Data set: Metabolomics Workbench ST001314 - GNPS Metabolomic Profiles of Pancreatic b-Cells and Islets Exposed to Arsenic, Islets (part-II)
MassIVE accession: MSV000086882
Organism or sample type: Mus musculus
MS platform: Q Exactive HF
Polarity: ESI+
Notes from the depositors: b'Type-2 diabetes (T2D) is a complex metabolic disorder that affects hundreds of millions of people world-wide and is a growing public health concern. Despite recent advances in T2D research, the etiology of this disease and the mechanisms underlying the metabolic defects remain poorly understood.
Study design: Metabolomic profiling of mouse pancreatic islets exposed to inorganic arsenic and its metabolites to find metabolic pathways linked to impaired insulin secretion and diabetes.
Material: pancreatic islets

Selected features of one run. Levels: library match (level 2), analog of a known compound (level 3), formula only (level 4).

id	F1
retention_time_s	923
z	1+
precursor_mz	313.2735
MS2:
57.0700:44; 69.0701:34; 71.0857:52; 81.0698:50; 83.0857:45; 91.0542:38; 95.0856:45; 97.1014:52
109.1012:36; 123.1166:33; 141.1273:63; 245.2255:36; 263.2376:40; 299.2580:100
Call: Likely formula C19H36O3 ([M+H]+, ion C19H37O3+). Class: Fatty Acyls.
Peak assignments: 57.0700: C4H9+ | 69.0701: C5H9+ | 71.0857: C5H11+ | 81.0698: C6H9+ | 83.0857: C6H11+ | 91.0542: C7H7+ | 95.0856: C7H11+ | 97.1014: C7H13+ | 109.1012: C8H13+ | 123.1166: C9H15+ | 141.1273: C9H17O+ | 245.2255: C18H29+ loss of CH8O3 | 263.2376: C18H31O+ loss of CH6O2 | 299.2580: C18H35O3+ loss of CH2
Possible structures for C19H36O3 [M+H]+ (probability): 0.27 Methyl 10-oxooctadecanoate, CCCCCCCCC(=O)CCCCCCCCC(=O)OC | 0.73 something else

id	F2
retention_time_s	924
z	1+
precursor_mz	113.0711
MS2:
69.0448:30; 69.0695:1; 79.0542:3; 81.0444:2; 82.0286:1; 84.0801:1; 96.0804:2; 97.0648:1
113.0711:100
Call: Ion formula C5H9N2O+; adduct and structure open. May be an in-source fragment.
Peak assignments: 69.0448: C3H5N2+ loss of C2H4O | 81.0444: C4H5N2+ loss of CH4O | 113.0711: C5H9N2O+ (precursor)

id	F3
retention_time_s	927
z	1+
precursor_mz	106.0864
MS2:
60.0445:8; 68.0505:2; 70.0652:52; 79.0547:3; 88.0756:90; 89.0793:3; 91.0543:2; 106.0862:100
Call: Diethanolamine, OCCNCCO; C4H11NO2, [M+H]+. No standard was run. Class: Organonitrogen compounds.
Peak assignments: 60.0445: C2H6NO+ loss of C2H6O | 70.0652: C4H8N+ loss of 2 H2O | 88.0756: C4H10NO+ loss of H2O | 106.0862: C4H12NO2+ (precursor)
Possible structures for C4H11NO2 [M+H]+ (probability): 0.92 Diethanolamine, OCCNCCO | 0.08 something else

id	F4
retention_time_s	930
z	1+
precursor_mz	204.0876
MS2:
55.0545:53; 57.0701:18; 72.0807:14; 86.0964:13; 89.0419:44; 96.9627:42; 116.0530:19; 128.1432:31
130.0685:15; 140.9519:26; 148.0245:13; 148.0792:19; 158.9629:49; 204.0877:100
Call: Ion formula C9H18NS2+; adduct and structure open. Another ion of the same compound would help confirm this.
Peak assignments: 55.0545: C4H7+ | 57.0701: C4H9+ | 72.0807: C4H10N+ | 86.0964: C5H12N+ | 89.0419: C4H9S+ | 116.0530: C5H10NS+ loss of C4H8S | 128.1432: C8H18N+ loss of CS2 | 130.0685: C6H12NS+ loss of C3H6S | 148.0245: C5H10NS2+ loss of C4H8 | 204.0877: C9H18NS2+ (precursor)

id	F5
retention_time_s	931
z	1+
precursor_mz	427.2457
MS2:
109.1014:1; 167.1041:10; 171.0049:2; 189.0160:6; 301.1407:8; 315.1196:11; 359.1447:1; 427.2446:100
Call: Likely formula C24H36O5 ([M+Na]+, ion C24H36NaO5+). Class: Benzene and substituted derivatives.
Peak assignments: 109.1014: C8H13+ | 167.1041: C8H16NaO2+ | 189.0160: C8H6NaO4+ | 301.1407: C16H22NaO4+ | 315.1196: C16H20NaO5+ | 427.2446: C24H36NaO5+ (precursor)
Possible structures for C24H36O5 [M+Na]+ (probability): 0.08 CCCCC(CC)COC(=O)c1ccccc1C(=O)OCC(CC)CCC(C)=O (in silico) | 0.05 2-O-octanoyl 1-O-octyl benzene-1,2-dicarboxylate, CCCCCCCCOC(=O)c1ccccc1C(=O)OC(=O)CCCCCCC | 0.87 something else

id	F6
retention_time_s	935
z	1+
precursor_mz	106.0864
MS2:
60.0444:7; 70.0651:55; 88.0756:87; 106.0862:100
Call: Diethanolamine, OCCNCCO; C4H11NO2, [M+H]+. No standard was run. Class: Organonitrogen compounds.
Peak assignments: 60.0444: C2H6NO+ loss of C2H6O | 70.0651: C4H8N+ loss of 2 H2O | 88.0756: C4H10NO+ loss of H2O | 106.0862: C4H12NO2+ (precursor)
Possible structures for C4H11NO2 [M+H]+ (probability): 0.92 Diethanolamine, OCCNCCO | 0.08 something else

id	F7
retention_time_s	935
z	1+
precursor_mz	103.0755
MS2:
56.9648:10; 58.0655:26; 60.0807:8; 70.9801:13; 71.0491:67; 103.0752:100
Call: Likely formula C5H10O2 ([M+H]+, ion C5H11O2+).
Peak assignments: 71.0491: C4H7O+ loss of CH4O | 103.0752: C5H11O2+ (precursor)
Possible structures for C5H10O2 [M+H]+ (probability): 0.45 Methyl isobutyrate, COC(=O)C(C)C | 0.10 Methyl butyrate, CCCC(=O)OC | 0.45 something else

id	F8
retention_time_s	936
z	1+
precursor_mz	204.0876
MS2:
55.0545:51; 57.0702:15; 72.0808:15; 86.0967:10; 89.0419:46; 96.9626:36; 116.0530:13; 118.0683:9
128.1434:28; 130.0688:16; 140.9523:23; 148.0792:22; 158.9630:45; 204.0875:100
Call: Ion formula C9H18NS2+; adduct and structure open. Another ion of the same compound would help confirm this.
Peak assignments: 55.0545: C4H7+ | 57.0702: C4H9+ | 72.0808: C4H10N+ | 86.0967: C5H12N+ | 89.0419: C4H9S+ | 116.0530: C5H10NS+ loss of C4H8S | 118.0683: C5H12NS+ loss of C4H6S | 128.1434: C8H18N+ loss of CS2 | 130.0688: C6H12NS+ loss of C3H6S | 204.0875: C9H18NS2+ (precursor)

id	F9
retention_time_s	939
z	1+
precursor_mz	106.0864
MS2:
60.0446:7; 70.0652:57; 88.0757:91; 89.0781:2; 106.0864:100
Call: Diethanolamine, OCCNCCO; C4H11NO2, [M+H]+. No standard was run. Class: Organonitrogen compounds.
Peak assignments: 60.0446: C2H6NO+ loss of C2H6O | 70.0652: C4H8N+ loss of 2 H2O | 88.0757: C4H10NO+ loss of H2O | 106.0864: C4H12NO2+ (precursor)
Possible structures for C4H11NO2 [M+H]+ (probability): 0.92 Diethanolamine, OCCNCCO | 0.08 something else

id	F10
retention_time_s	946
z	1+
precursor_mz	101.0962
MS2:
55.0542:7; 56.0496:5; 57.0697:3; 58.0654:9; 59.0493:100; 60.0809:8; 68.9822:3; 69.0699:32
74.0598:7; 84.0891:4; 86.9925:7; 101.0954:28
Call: Ion formula C6H13O+; adduct and structure open. Class: Organooxygen compounds.
Peak assignments: 55.0542: C4H7+ loss of C2H6O | 59.0493: C3H7O+ loss of C3H6 | 69.0699: C5H9+ loss of CH4O | 101.0954: C6H13O+ (precursor)

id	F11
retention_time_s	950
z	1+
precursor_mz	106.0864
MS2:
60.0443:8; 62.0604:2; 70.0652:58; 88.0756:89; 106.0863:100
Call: Neutral formula C4H11NO2 ([M+H]+); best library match Diethanolamine, SMILES OCCNCCO. Compound class: Organic nitrogen compounds > Organonitrogen compounds.
Peak assignments: 60.0443: C2H6NO+ loss of C2H6O | 62.0604: C2H8NO+ loss of C2H4O | 70.0652: C4H8N+ loss of 2 H2O | 88.0756: C4H10NO+ loss of H2O | 106.0863: C4H12NO2+ (precursor)

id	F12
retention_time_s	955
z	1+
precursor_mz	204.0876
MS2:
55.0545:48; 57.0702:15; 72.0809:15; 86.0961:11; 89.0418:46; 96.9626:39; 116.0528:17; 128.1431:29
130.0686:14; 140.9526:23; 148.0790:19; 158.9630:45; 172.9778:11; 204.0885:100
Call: Ion formula C9H18NS2+; adduct and structure open. Another ion of the same compound would help confirm this.
Peak assignments: 55.0545: C4H7+ | 57.0702: C4H9+ | 72.0809: C4H10N+ | 86.0961: C5H12N+ | 89.0418: C4H9S+ | 116.0528: C5H10NS+ loss of C4H8S | 128.1431: C8H18N+ loss of CS2 | 130.0686: C6H12NS+ loss of C3H6S | 204.0885: C9H18NS2+ (precursor)

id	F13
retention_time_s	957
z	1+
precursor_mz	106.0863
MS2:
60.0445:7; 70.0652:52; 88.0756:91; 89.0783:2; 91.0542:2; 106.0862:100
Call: Diethanolamine, OCCNCCO; C4H11NO2, [M+H]+. No standard was run. Class: Organonitrogen compounds.
Peak assignments: 60.0445: C2H6NO+ loss of C2H6O | 70.0652: C4H8N+ loss of 2 H2O | 88.0756: C4H10NO+ loss of H2O | 106.0862: C4H12NO2+ (precursor)
Possible structures for C4H11NO2 [M+H]+ (probability): 0.92 Diethanolamine, OCCNCCO | 0.08 something else

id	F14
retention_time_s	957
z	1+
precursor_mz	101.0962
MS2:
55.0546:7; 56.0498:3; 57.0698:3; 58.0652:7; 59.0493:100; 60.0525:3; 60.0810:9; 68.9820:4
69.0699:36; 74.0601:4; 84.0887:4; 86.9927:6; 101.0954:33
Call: Ion formula C6H13O+; adduct and structure open. Class: Organooxygen compounds.
Peak assignments: 55.0546: C4H7+ loss of C2H6O | 59.0493: C3H7O+ loss of C3H6 | 69.0699: C5H9+ loss of CH4O | 101.0954: C6H13O+ (precursor)

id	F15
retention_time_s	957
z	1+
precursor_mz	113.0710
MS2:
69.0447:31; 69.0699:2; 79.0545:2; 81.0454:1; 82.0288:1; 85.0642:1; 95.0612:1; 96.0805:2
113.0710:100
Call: Ion formula C5H9N2O+; adduct and structure open. May be an in-source fragment.
Peak assignments: 69.0447: C3H5N2+ loss of C2H4O | 81.0454: C4H5N2+ loss of CH4O | 82.0288: C4H4NO+ loss of CH5N | 113.0710: C5H9N2O+ (precursor)

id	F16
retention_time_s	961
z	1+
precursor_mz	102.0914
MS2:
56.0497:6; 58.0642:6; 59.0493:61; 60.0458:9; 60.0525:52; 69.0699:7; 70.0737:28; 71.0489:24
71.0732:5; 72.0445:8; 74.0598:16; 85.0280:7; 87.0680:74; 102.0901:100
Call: Ion formula C5H12NO+; adduct and structure open.
Peak assignments: 56.0497: C3H6N+ loss of C2H6O | 58.0642: C3H8N+ loss of C2H4O | 59.0493: C3H7O+ loss of C2H5N | 71.0489: C4H7O+ loss of CH5N | 72.0445: C3H6NO+ loss of C2H6 | 74.0598: C3H8NO+ loss of C2H4 | 102.0901: C5H12NO+ (precursor)
